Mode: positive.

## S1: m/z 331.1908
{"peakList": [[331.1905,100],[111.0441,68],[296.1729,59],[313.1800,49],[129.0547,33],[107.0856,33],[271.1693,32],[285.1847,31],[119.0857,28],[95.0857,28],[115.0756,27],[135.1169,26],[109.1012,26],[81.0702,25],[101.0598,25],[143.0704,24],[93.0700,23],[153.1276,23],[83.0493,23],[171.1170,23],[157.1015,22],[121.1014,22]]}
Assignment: Ion formula C20H27O4+; adduct and structure open. (p = 1.00). Observed at 9.6 min.
Assigned peaks: m/z 81.0702 C6H9+; m/z 83.0493 C5H7O+; m/z 93.0700 C7H9+; m/z 95.0857 C7H11+; m/z 101.0598 C5H9O2+; m/z 107.0856 C8H11+; m/z 109.1012 C8H13+; m/z 111.0441 C6H7O2+; m/z 115.0756 C6H11O2+; m/z 119.0857 C9H11+; m/z 121.1014 C9H13+; m/z 129.0547 C6H9O3+; m/z 135.1169 C10H15+ loss of C10H12O4; m/z 143.0704 C7H11O3+ loss of C13H16O; m/z 153.1276 C10H17O+ loss of C10H10O3; m/z 157.1015 C12H13+ loss of C8H14O4; m/z 171.1170 C13H15+ loss of C7H12O4; m/z 271.1693 C18H23O2+ loss of C2H4O2; m/z 285.1847 C19H25O2+ loss of CH2O2; m/z 313.1800 C20H25O3+ loss of H2O; m/z 331.1905 C20H27O4+ precursor

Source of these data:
Source given for the study: Ocean Environmental Samples
Instrument: Q Exactive
This injection: method: Q Exactive
Project: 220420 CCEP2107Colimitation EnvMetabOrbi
